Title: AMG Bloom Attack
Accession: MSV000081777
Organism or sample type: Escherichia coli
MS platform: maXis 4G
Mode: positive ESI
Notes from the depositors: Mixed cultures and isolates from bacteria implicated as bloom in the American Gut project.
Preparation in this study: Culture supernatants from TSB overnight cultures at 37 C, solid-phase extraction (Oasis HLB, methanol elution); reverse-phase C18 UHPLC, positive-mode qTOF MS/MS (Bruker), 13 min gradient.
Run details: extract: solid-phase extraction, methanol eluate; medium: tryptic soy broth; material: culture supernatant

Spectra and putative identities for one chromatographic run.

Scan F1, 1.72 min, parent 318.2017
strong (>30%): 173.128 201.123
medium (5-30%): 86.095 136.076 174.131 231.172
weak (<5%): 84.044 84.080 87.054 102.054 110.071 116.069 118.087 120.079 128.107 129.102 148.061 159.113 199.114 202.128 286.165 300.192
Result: Ion C14H28N3O5+, likely [M+H]+ of C14H27N3O5; structure open.
Fragment ions: 201.123 = C9H17N2O3+ loss of C5H11NO2; 173.128 = C8H17N2O2+ loss of C6H11NO3; 136.076 = C8H10NO+ loss of C6H18N2O4; 129.102 = C6H13N2O+ loss of C8H15NO4; 86.095 = C5H12N+; 84.080 = C5H10N+
Candidates for C14H27N3O5 [M+H]+, with the chance of each: Ser-Leu-Val, CC(C)CC(NC(=O)C(N)CO)C(=O)NC(C(=O)O)C(C)C, p=0.19; Ser-Ile-Val, CCC(C)C(NC(=O)C(N)CO)C(=O)NC(C(=O)O)C(C)C, p=0.11; none of these, p=0.70

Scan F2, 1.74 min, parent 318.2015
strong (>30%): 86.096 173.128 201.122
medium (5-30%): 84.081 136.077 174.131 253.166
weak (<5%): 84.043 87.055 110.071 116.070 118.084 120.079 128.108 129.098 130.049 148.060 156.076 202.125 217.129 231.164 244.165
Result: Ion C14H28N3O5+, likely [M+H]+ of C14H27N3O5; structure open.
Fragment ions: 201.122 = C9H17N2O3+ loss of C5H11NO2; 173.128 = C8H17N2O2+ loss of C6H11NO3; 116.070 = C5H10NO2+; 86.096 = C5H12N+; 84.081 = C5H10N+; 84.043 = C4H6NO+
Candidates for C14H27N3O5 [M+H]+, with the chance of each: Ser-Leu-Val, CC(C)CC(NC(=O)C(N)CO)C(=O)NC(C(=O)O)C(C)C, p=0.19; Ser-Ile-Val, CCC(C)C(NC(=O)C(N)CO)C(=O)NC(C(=O)O)C(C)C, p=0.11; none of these, p=0.70

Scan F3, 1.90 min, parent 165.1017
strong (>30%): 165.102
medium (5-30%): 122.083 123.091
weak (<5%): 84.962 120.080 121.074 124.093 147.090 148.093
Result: Ion C9H13N2O+, likely [M+H]+ of C9H12N2O; structure open.
Fragment ions: 165.102 = C9H13N2O+ precursor; 147.090 = C9H11N2+ loss of H2O; 123.091 = C7H11N2+ loss of C2H2O; 122.083 = C7H10N2+•; 120.080 = C8H10N+ loss of CH3NO

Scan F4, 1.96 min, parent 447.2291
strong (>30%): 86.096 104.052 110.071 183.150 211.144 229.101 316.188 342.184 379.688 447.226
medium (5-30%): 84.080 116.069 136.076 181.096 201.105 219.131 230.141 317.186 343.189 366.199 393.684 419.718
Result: Ion C19H35N4O6S+, likely [M+H]+ of C19H34N4O6S; structure open.
Fragment ions: 447.226 = C19H35N4O6S+ precursor; 366.199 = C18H28N3O5+ loss of CH7NOS; 342.184 = C16H28N3O3S+ loss of C3H7NO3; 230.141 = C14H18N2O+•; 219.131 = C9H19N2O4+; 211.144 = C11H19N2O2+; 201.105 = C9H17N2OS+; 181.096 = C9H13N2O2+; 136.076 = C8H10NO+; 110.071 = C5H8N3+; 104.052 = C4H10NS+; 86.096 = C5H12N+; 84.080 = C5H10N+
Candidates for C19H34N4O6S [M+H]+, with the chance of each: CSCCC(N)C(=O)N1CCCC1C(=O)NC(CC(C)C)C(=O)NC(CO)C(=O)O (in silico), p=0.08; CCC(C)C(NC(=O)C1CCCN1C(=O)C(N)CCSC)C(=O)NC(CO)C(=O)O (in silico), p=0.07; none of these, p=0.85

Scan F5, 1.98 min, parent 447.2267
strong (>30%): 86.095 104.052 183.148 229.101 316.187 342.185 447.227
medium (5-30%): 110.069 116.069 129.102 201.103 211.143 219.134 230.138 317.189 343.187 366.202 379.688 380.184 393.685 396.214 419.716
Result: Ion C19H35N4O6S+, likely [M+H]+ of C19H34N4O6S; structure open.
Fragment ions: 447.227 = C19H35N4O6S+ precursor; 380.184 = C15H30N3O6S+ loss of C4H5N; 230.138 = C11H20NO4+; 219.134 = C9H19N2O4+; 211.143 = C11H19N2O2+; 183.148 = C10H19N2O+; 129.102 = C6H13N2O+; 116.069 = C5H10NO2+; 104.052 = C4H10NS+; 86.095 = C5H12N+
Candidates for C19H34N4O6S [M+H]+, with the chance of each: CSCCC(N)C(=O)N1CCCC1C(=O)NC(CC(C)C)C(=O)NC(CO)C(=O)O (in silico), p=0.08; CCC(C)C(NC(=O)C1CCCN1C(=O)C(N)CCSC)C(=O)NC(CO)C(=O)O (in silico), p=0.07; none of these, p=0.85

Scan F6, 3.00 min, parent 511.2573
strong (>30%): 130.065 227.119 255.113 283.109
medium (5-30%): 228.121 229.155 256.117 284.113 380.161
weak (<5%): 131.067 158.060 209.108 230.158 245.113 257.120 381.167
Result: Ion C27H35N4O6+, likely [M+H]+ of C27H34N4O6; structure open.
Fragment ions: 255.113 = C15H15N2O2+; 229.155 = C11H21N2O3+; 130.065 = C9H8N+

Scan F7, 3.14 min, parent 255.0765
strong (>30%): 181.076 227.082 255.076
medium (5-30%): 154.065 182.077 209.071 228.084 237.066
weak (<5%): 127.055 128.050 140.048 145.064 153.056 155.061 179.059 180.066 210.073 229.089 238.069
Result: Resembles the [M+H]+ spectrum of 11-Hydroxycanthin-6-one (O=c1cccc2c1c1cc[nH]c3ccc(=O)n2c31, m/z 237.0659); the precursor differs by +H2O. That gives C14H11N2O3+. Suggests water added: a hydrated form, or a less dehydrated ion of the same compound. The formula is firmer than the structure.
Fragment ions: 255.076 = C14H11N2O3+ precursor; 237.066 = C14H9N2O2+ loss of H2O; 227.082 = C13H11N2O2+ loss of CO; 209.071 = C13H9N2O+ loss of CH2O2; 181.076 = C12H9N2+ loss of C2H2O3; 179.059 = C12H7N2+ loss of C2H4O3; 154.065 = C11H8N+ loss of C3H3NO3; 145.064 = C10H9O+ loss of C4H2N2O2; 140.048 = C10H6N+ loss of C4H5NO3; 127.055 = C10H7+ loss of C4H4N2O3

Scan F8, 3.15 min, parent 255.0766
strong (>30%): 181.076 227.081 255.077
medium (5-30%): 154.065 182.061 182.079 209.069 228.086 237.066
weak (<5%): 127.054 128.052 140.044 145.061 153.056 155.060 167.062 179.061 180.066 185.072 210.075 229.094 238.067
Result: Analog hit: 11-Hydroxycanthin-6-one | O=c1cccc2c1c1cc[nH]c3ccc(=O)n2c31 | [M+H]+ | delta +18.0106 | +H2O. Ion formula C14H11N2O3+. The formula is firmer than the structure.
Fragment ions: 255.077 = C14H11N2O3+ precursor; 237.066 = C14H9N2O2+ loss of H2O; 227.081 = C13H11N2O2+ loss of CO; 209.069 = C13H9N2O+ loss of CH2O2; 181.076 = C12H9N2+ loss of C2H2O3; 155.060 = C10H7N2+ loss of C4H4O3; 154.065 = C11H8N+ loss of C3H3NO3; 127.054 = C10H7+ loss of C4H4N2O3

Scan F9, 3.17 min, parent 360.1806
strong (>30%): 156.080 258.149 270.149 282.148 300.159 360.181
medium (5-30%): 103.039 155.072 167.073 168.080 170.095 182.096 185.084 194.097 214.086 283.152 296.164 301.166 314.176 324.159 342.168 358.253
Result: Ion C20H26NO5+, likely [M+H]+ of C20H25NO5; structure open.
Fragment ions: 360.181 = C20H26NO5+ precursor; 342.168 = C20H24NO4+ loss of H2O; 324.159 = C20H22NO3+ loss of 2 H2O; 314.176 = C19H24NO3+ loss of CH2O2; 301.166 = C18H23NO3+•; 300.159 = C18H22NO3+ loss of C2H4O2; 296.164 = C19H22NO2+ loss of CH2O2 + H2O; 282.148 = C18H20NO2+ loss of C2H6O3; 270.149 = C17H20NO2+ loss of C3H6O3; 258.149 = C16H20NO2+ loss of C4H6O3; 214.086 = C13H12NO2+ loss of C7H14O3; 194.097 = C14H12N+ loss of C6H14O5; 182.096 = C13H12N+ loss of C7H14O5; 170.095 = C12H12N+ loss of C8H14O5; 168.080 = C12H10N+ loss of C8H16O5; 167.073 = C12H9N+•; 156.080 = C11H10N+; 155.072 = C11H9N+•; 103.039 = C4H7O3+

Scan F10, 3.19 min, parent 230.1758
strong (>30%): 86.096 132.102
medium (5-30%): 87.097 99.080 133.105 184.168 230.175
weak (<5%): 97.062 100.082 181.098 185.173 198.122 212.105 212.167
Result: Ion C12H24NO3+, likely [M+H]+ of C12H23NO3; structure open.
Fragment ions: 230.175 = C12H24NO3+ precursor; 184.168 = C11H22NO+ loss of CH2O2; 132.102 = C6H14NO2+ loss of C6H10O; 99.080 = C6H11O+ loss of C6H13NO2; 86.096 = C5H12N+ loss of C7H12O3

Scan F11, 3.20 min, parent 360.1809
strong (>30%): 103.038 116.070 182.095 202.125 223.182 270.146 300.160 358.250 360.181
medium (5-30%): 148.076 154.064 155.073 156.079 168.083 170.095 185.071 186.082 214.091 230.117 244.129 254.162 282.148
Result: Composition C20H26NO5+; not identified further.
Fragment ions: 360.181 = C20H26NO5+ precursor; 282.148 = C18H20NO2+ loss of C2H6O3; 270.146 = C17H20NO2+ loss of C3H6O3; 230.117 = C14H16NO2+ loss of C6H10O3; 182.095 = C13H12N+ loss of C7H14O5; 170.095 = C12H12N+ loss of C8H14O5; 156.079 = C11H10N+; 155.073 = C11H9N+•; 154.064 = C11H8N+; 148.076 = C9H10NO+; 116.070 = C5H10NO2+; 103.038 = C4H7O3+

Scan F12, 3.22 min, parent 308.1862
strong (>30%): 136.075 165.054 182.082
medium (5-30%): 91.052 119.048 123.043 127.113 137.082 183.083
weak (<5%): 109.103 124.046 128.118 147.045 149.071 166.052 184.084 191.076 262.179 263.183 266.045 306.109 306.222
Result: Level 2: Tyr-C8:0 | C17H25NO4 | [M+H]+ | CCCCCCCC(=O)NC(Cc1ccc(O)cc1)C(=O)O.
Fragment ions: 262.179 = C16H24NO2+ loss of CH2O2; 165.054 = C9H9O3+ (*C(Cc1ccc(O)cc1)C(=O)O); 136.075 = C8H10NO+ tyrosine immonium; 123.043 = C7H7O2+ loss of C10H19NO2; 119.048 = C8H7O+ loss of C9H19NO3

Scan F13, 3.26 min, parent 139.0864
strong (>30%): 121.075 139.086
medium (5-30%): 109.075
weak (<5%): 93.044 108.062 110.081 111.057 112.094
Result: Ion C7H11N2O+, likely [M+H]+ of C7H10N2O; structure open.
Fragment ions: 139.086 = C7H11N2O+ precursor; 121.075 = C7H9N2+ loss of H2O; 109.075 = C6H9N2+ loss of CH2O; 93.044 = C5H5N2+ loss of C2H6O
Candidates for C7H10N2O [M+H]+, with the chance of each: 2-(3-methylpyrazin-2-yl)ethanol, Cc1nccnc1CCO, p=0.23; 2-(6-methylpyrazin-2-yl)ethanol, Cc1cncc(CCO)n1, p=0.21; 2-(5-methylpyrazin-2-yl)ethanol, Cc1cnc(CCO)cn1, p=0.05; 3-(2-methyl-1H-imidazol-5-yl)prop-2-en-1-ol, Cc1ncc(C=CCO)[nH]1, p=0.03; none of these, p=0.48

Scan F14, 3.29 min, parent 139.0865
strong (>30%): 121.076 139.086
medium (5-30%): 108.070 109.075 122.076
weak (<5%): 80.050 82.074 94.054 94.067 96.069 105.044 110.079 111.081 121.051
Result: Ion C7H11N2O+, likely [M+H]+ of C7H10N2O; structure open.
Fragment ions: 139.086 = C7H11N2O+ precursor; 121.076 = C7H9N2+ loss of H2O; 109.075 = C6H9N2+ loss of CH2O; 105.044 = C6H5N2+ loss of CH6O; 80.050 = C5H6N+ loss of C2H5NO
Candidates for C7H10N2O [M+H]+, with the chance of each: 2-(3-methylpyrazin-2-yl)ethanol, Cc1nccnc1CCO, p=0.23; 2-(6-methylpyrazin-2-yl)ethanol, Cc1cncc(CCO)n1, p=0.21; 2-(5-methylpyrazin-2-yl)ethanol, Cc1cnc(CCO)cn1, p=0.05; 3-(2-methyl-1H-imidazol-5-yl)prop-2-en-1-ol, Cc1ncc(C=CCO)[nH]1, p=0.03; none of these, p=0.48

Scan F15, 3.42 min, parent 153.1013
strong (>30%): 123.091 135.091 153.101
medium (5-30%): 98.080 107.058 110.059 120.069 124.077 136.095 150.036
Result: Ion C8H13N2O+, likely [M+H]+ of C8H12N2O; structure open.
Fragment ions: 153.101 = C8H13N2O+ precursor; 135.091 = C8H11N2+ loss of H2O; 123.091 = C7H11N2+ loss of CH2O; 120.069 = C7H8N2+•; 110.059 = C6H8NO+ loss of C2H5N
Candidates for C8H12N2O [M+H]+, with the chance of each: 2-(3,6-dimethylpyrazin-2-yl)ethanol, Cc1cnc(C)c(CCO)n1, p=0.30; 2-(5,6-dimethylpyrazin-2-yl)ethanol, Cc1ncc(CCO)nc1C, p=0.07; Cc1cnc(CCO)c(C)n1 (in silico), p=0.06; none of these, p=0.57

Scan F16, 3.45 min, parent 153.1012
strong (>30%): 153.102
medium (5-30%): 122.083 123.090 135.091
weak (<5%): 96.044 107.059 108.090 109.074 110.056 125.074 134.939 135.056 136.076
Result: Ion C8H13N2O+, likely [M+H]+ of C8H12N2O; structure open.
Fragment ions: 153.102 = C8H13N2O+ precursor; 136.076 = C8H10NO+ loss of NH3; 135.091 = C8H11N2+ loss of H2O; 123.090 = C7H11N2+ loss of CH2O; 122.083 = C7H10N2+•; 96.044 = C5H6NO+ loss of C3H7N
Candidates for C8H12N2O [M+H]+, with the chance of each: 2-(3,6-dimethylpyrazin-2-yl)ethanol, Cc1cnc(C)c(CCO)n1, p=0.30; 2-(5,6-dimethylpyrazin-2-yl)ethanol, Cc1ncc(CCO)nc1C, p=0.07; Cc1cnc(CCO)c(C)n1 (in silico), p=0.06; none of these, p=0.57

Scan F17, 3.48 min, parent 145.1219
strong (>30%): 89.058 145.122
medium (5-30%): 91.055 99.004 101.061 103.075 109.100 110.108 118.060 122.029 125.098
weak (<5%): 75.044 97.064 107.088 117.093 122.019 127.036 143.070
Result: Ion C8H17O2+, likely [M+H]+ of C8H16O2; structure open.
Fragment ions: 145.122 = C8H17O2+ precursor; 109.100 = C8H13+ loss of 2 H2O; 103.075 = C5H11O2+ loss of C3H6; 97.064 = C6H9O+ loss of C2H8O; 75.044 = C3H7O2+ loss of C5H10
Candidates for C8H16O2 [M+H]+, with the chance of each: octanoate, CCCCCCCC(=O)O, p=0.36; Hexyl acetate, CCCCCCOC(C)=O, p=0.19; Methyl heptanoate, CCCCCCC(=O)OC, p=0.11; none of these, p=0.34

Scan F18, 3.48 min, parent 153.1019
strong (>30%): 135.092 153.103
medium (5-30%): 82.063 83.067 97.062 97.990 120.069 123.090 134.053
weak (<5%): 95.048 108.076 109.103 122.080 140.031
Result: Ion C8H13N2O+, likely [M+H]+ of C8H12N2O; structure open.
Fragment ions: 153.103 = C8H13N2O+ precursor; 135.092 = C8H11N2+ loss of H2O; 123.090 = C7H11N2+ loss of CH2O; 95.048 = C6H7O+ loss of C2H6N2
Candidates for C8H12N2O [M+H]+, with the chance of each: CCc1cnc(CCO)cn1 (in silico), p=0.04; CCc1cncc(CCO)n1 (in silico), p=0.03; Cc1cnc(CCO)c(C)n1 (in silico), p=0.03; none of these, p=0.90

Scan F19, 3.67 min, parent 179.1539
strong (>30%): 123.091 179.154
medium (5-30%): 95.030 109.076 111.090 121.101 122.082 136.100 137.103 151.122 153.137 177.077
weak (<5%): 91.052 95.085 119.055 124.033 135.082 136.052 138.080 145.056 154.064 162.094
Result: Ion C11H19N2+, likely [M+H]+ of C11H18N2; structure open.
Fragment ions: 179.154 = C11H19N2+ precursor; 153.137 = C9H17N2+ loss of C2H2; 151.122 = C9H15N2+ loss of C2H4; 123.091 = C7H11N2+ loss of C4H8; 122.082 = C7H10N2+•; 121.101 = C9H13+ loss of C2H6N2; 111.090 = C6H11N2+ loss of C5H8; 109.076 = C6H9N2+ loss of C5H10; 95.085 = C7H11+ loss of C4H8N2
Candidates for C11H18N2 [M+H]+, with the chance of each: Cc1cnc(C)c(CCC(C)C)n1, p=0.21; 3,5-dimethyl-2-(3-methylbutyl)pyrazine, Cc1cnc(CCC(C)C)c(C)n1, p=0.09; CC(C)Cc1cnc(C(C)C)cn1, p=0.04; none of these, p=0.66

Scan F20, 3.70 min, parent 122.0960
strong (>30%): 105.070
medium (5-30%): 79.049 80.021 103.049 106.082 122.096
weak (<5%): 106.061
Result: Composition C8H12N+; not identified further.
Fragment ions: 122.096 = C8H12N+ precursor; 105.070 = C8H9+ loss of NH3

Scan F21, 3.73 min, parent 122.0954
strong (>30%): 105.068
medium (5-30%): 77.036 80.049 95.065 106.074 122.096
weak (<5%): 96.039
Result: Composition C8H12N+; not identified further. Class: Benzene and substituted derivatives.
Fragment ions: 122.096 = C8H12N+ precursor; 105.068 = C8H9+ loss of NH3; 80.049 = C5H6N+ loss of C3H6

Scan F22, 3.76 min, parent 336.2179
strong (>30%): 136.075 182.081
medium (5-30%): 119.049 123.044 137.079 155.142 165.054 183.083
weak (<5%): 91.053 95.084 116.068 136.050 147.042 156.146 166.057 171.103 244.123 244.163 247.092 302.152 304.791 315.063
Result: [M+H]+ of C19H29NO4. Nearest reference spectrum C10:0 N-Acyl Tyrosine, CCCCCCCCCC(=O)NC(Cc1ccc(O)cc1)C(=O)O; the fit is partial, so an isomer is as likely.
Fragment ions: 182.081 = C9H12NO3+ loss of C10H18O; 165.054 = C9H9O3+ loss of C10H21NO; 155.142 = C10H19O+ loss of C9H11NO3; 136.075 = C8H10NO+; 123.044 = C7H7O2+; 119.049 = C8H7O+; 95.084 = C7H11+; 91.053 = C7H7+

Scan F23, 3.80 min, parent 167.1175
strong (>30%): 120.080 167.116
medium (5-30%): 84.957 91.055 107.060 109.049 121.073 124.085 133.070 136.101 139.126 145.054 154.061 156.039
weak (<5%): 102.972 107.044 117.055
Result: Ion C9H15N2O+, likely [M+H]+ of C9H14N2O; structure open.
Fragment ions: 167.116 = C9H15N2O+ precursor; 120.080 = C8H10N+ loss of CH5NO; 107.060 = C6H7N2+ loss of C3H8O; 91.055 = C7H7+ loss of C2H8N2O

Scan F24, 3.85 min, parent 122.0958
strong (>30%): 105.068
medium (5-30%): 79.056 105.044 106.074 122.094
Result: Composition C8H12N+; not identified further. Class: Benzene and substituted derivatives.
Fragment ions: 105.068 = C8H9+ loss of NH3

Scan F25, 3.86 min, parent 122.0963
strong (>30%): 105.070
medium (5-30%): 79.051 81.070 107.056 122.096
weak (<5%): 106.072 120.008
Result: Composition C8H12N+; not identified further.
Fragment ions: 122.096 = C8H12N+ precursor; 105.070 = C8H9+ loss of NH3; 81.070 = C6H9+ loss of C2H3N
